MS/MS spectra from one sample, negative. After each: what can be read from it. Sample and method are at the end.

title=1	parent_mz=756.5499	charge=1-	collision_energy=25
106.9896  4
108.0704  5
168.0393  5
200.0454  5
279.2304  100 = C18H31O2-
297.2773  40 = C19H37O2-
335.3582  5
394.3786  5
756.5510  33 = precursor
Result: Tentative composition C42H79NO8P-. Observed at 11.4 min.

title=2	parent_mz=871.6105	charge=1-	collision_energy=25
112.9838  100 = C2H2NaO4-
227.0199  3
305.2478  5
743.6028  13 = C42H84N2O6P-
795.9124  4
811.5970  5
Result: The ion is C45H89N2NaO10P-. Another ion of the same compound would help confirm this. (p = 0.93). Observed at 11.3 min.

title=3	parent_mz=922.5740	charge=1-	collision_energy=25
112.9838  100 = C2H2NaO4-
303.2313  2
Result: The ion is C48H86NNaO12P-. Another ion of the same compound would help confirm this. (p = 0.98). Observed at 10.3 min.

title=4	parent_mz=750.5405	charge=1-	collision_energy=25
259.2416  6 = C19H31-
303.2307  100 = C20H31O2-
446.3000  5 = C23H45NO5P-
464.3116  16 = C23H47NO6P-
750.5408  23 = precursor
Result: The ion is C43H77NO7P-. Class: Glycerophospholipids. (p = 1.00). Observed at 11.2 min.

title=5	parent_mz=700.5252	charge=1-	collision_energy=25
255.2311  16 = C16H31O2-
281.2466  100 = C18H33O2-
418.2699  3
436.2799  9 = C21H43NO6P-
700.5253  22 = precursor
Result: The ion is C39H75NO7P-. Class: Glycerophospholipids. (p = 1.00). Observed at 11.1 min.

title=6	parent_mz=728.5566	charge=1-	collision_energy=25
223.9941  2
279.2310  100 = C18H31O2-
281.2456  3
448.3197  4
466.3260  7 = C23H49NO6P-
728.5555  26 = precursor
Result: Ion C41H79NO7P-, likely [M-H]- of C41H80NO7P; structure open. Class: Glycerophospholipids. (p = 1.00). Observed at 11.5 min.

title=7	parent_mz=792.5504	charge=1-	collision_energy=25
140.0102  6 = C2H7NO4P-
196.0368  4 = C5H11NO5P-
259.2418  7 = C19H31-
283.2622  34 = C18H35O2-
285.2560  5 = C21H33-
303.2308  100 = C20H31O2-
309.2777  42 = C20H37O2-
329.2464  71 = C22H33O2-
480.3062  5 = C23H47NO7P-
506.3235  8
792.5500  38 = precursor
Result: Lipid: PE 40:5 (C45H80NO8P, [M-H]-). Observed at 10.6 min.

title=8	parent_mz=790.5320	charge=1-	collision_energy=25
140.0103  3
144.9445  2
196.0372  2
241.2164  10 = C15H29O2-
255.2307  5 = C16H31O2-
267.2307  12 = C17H31O2-
281.2469  69 = C18H33O2-
285.2554  7
307.0078  2
329.2004  4
329.2462  100 = C22H33O2-
329.3133  3
402.2184  2
478.2885  6
730.5335  19
790.5372  23 = precursor
Result: Head-group and chain ions give phosphatidylethanolamine: PE 18:1_22:5, C45H78NO8P, [M-H]-. Observed at 9.5 min.

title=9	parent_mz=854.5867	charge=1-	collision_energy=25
168.0412  3
279.2313  5 = C18H31O2-
281.2466  39 = C18H33O2-
305.2464  100 = C20H33O2-
506.3222  6 = C25H49NO7P-
794.5657  49 = C45H81NO8P- (C2H4O2 lost)
Result: [M+HCOO]- of PC 18:1_20:3, C46H84NO8P (rule-based lipid annotation). Observed at 9.6 min.

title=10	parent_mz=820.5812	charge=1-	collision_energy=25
110.9247  9
112.9220  9
233.8256  8
283.2625  14 = C18H35O2-
303.2311  100 = C20H31O2-
305.2462  11 = C20H33O2-
329.2448  9
333.2783  14 = C22H37O2-
337.3089  47 = C22H41O2-
357.2797  19
820.5762  33 = precursor
Result: [M-H]- of PE 42:5, C47H84NO8P. (p = 0.95). Observed at 11.7 min.

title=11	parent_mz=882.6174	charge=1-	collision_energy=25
224.0685  3
238.1777  2
259.2401  3
280.8401  2
303.2307  100 = C20H31O2-
311.2937  43 = C20H39O2-
536.3698  9 = C27H55NO7P-
822.5973  44 = C47H85NO8P- (C2H4O2 lost)
Result: [M+HCOO]- of PC 20:0_20:4, C48H88NO8P (rule-based lipid annotation). Observed at 11.3 min.

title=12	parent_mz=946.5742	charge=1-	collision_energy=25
112.9838  100 = C2H2NaO4-
327.2327  3
Result: The ion is C50H86NNaO12P-. Another ion of the same compound would help confirm this. (p = 0.92). Observed at 9.9 min.

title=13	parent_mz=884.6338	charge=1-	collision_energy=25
126.9033  7
305.2466  100 = C20H33O2-
311.2943  31
824.6058  35
Result: Ion C49H91NO10P-, likely [M+HCOO]- of C48H90NO8P; structure open. Class: Glycerophospholipids. (p = 1.00). Observed at 11.9 min.

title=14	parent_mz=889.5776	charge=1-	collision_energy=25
96.9580  10
102.9552  10
241.0092  16 = C6H10O8P-
283.2617  20 = C18H35O2-
305.0076  6
307.2605  29
419.2528  16 = C21H40O6P-
581.3068  14 = C27H50O11P-
639.1927  6
889.5765  100 = precursor
Result: Fragments are those of a phosphatidylinositol. Mass fits PI 18:0_20:2, C47H87O13P, as [M-H]-. Observed at 10.5 min.

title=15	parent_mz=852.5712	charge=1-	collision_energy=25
168.0416  4
224.0669  2
231.2099  4 = C17H27-
255.2311  46 = C16H31O2-
283.2625  2
285.2568  22 = C21H33-
301.2147  6 = C20H29O2-
303.2313  3
329.2463  100 = C22H33O2-
462.2941  2
480.3068  12 = C23H47NO7P-
792.5502  54 = C45H79NO8P- (C2H4O2 lost)
Result: Head-group and chain ions give phosphatidylcholine: PC 16:0_22:5, C46H82NO8P, [M+HCOO]-. Observed at 9.5 min.

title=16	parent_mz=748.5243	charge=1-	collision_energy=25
259.2423  4
285.2577  7
303.2308  59 = C20H31O2-
303.2703  3
329.2006  2
329.2463  100 = C22H33O2-
329.2927  3
418.2710  4
436.2821  13
444.2835  3
462.2935  9
688.5479  2
748.5250  39 = precursor
Result: The ion is C43H75NO7P-. Class: Glycerophospholipids. (p = 1.00). Observed at 9.9 min.

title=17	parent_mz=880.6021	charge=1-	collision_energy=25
213.9344  3
224.0681  4
259.2377  3
283.2629  42 = C18H35O2-
285.2560  7 = C21H33-
303.2305  91 = C20H31O2-
309.2783  33 = C20H37O2-
329.2008  4
329.2461  100 = C22H33O2-
329.2788  2
508.3357  10 = C25H51NO7P-
534.3513  10 = C27H53NO7P-
576.9630  3
820.5816  97 = C47H83NO8P- (C2H4O2 lost)
Result: Fragments are those of a phosphatidylcholine. Mass fits PC 40:5, C48H86NO8P, as [M+HCOO]-. Observed at 10.3 min.

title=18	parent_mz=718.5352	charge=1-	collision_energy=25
89.9119  7
126.9032  22
252.8190  8
255.2315  100 = C16H31O2-
283.2613  56 = C18H35O2-
718.5340  27 = precursor
Result: [M-H]- of PE 34:0, C39H78NO8P. (p = 0.98). Observed at 11.6 min.

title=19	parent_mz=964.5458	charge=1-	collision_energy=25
112.9838  100
180.9713  7 = CH4F2O6P-
896.4662  2
Result: The ion is C49H82F3NO12P-. Another ion of the same compound would help confirm this. (p = 0.92). Observed at 9.5 min.

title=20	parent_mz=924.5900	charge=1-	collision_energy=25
112.9838  100 = C2H2NaO4-
305.2463  3
796.5847  3
856.5151  3
Result: The ion is C48H88NNaO12P-. Another ion of the same compound would help confirm this. (p = 0.95). Observed at 10.7 min.

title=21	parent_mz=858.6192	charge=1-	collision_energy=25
168.0402  2
279.2309  100 = C18H31O2-
281.2445  2
283.2626  6 = C18H35O2-
307.2618  18 = C20H35O2-
311.2936  34 = C20H39O2-
536.3696  6 = C27H55NO7P-
798.5975  49 = C45H85NO8P- (C2H4O2 lost)
Result: Head-group and chain ions give phosphatidylcholine: PC 18:2_20:0, C46H88NO8P, [M+HCOO]-. Observed at 11.5 min.

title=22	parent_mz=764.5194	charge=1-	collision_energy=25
140.0101  6 = C2H7NO4P-
196.0362  5 = C5H11NO5P-
231.2097  4 = C17H27-
255.2311  54 = C16H31O2-
257.2257  10 = C19H29-
281.2463  4 = C18H33O2-
283.2624  29 = C18H35O2-
285.2567  22 = C21H33-
301.2151  50 = C20H29O2-
303.2308  10 = C20H31O2-
329.2463  100 = C22H33O2-
452.2743  11 = C21H43NO7P-
480.3069  5 = C23H47NO7P-
764.5195  43 = precursor
Result: Level 3: PE 38:5 | C43H76NO8P | [M-H]-. Observed at 9.8 min.

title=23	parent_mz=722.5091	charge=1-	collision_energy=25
259.2409  7 = C19H31-
303.2307  100 = C20H31O2-
418.2709  5
436.2804  17 = C21H43NO6P-
722.5084  21 = precursor
Result: The ion is C41H73NO7P-. Class: Glycerophospholipids. (p = 1.00). Observed at 10.0 min.

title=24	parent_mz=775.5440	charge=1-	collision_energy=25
152.9948  12 = C3H6O5P-
235.7666  4
255.2309  15 = C16H31O2-
281.2466  100 = C18H33O2-
283.2622  37 = C18H35O2-
300.2490  4
309.2783  42 = C20H37O2-
348.1956  4
592.8295  5
633.6773  5
715.5705  14
775.5455  86 = precursor
Result: phosphatidylglycerol (or its isomer BMP); PG 36:1; C42H81O10P; [M-H]-. Observed at 10.3 min.

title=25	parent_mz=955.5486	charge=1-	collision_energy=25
102.9544  2
110.9402  2
112.9839  3
152.9940  4
222.9998  3
231.2400  3
236.1843  2
241.0094  13
283.2620  12 = C18H35O2-
305.2464  16 = C20H33O2-
419.2529  9
581.3072  7
887.5601  100 = C47H84O13P- (CHNaO2 lost)
Result: [M-H+HCOONa]- of PI 38:3, C47H85O13P. Another ion of the same compound would help confirm this. (p = 0.91). Observed at 9.8 min.

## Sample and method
Source: Mus musculus
MS platform: Thermo Q Exactive Plus Orbitrap
Study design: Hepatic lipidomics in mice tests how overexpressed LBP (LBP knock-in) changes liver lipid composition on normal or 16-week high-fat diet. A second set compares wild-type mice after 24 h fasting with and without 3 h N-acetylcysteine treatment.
Treatment: normal diet
Material: liver
Genotype: wild type
Method: negative mode, reversed phase C18
Time: 16 weeks
Dataset: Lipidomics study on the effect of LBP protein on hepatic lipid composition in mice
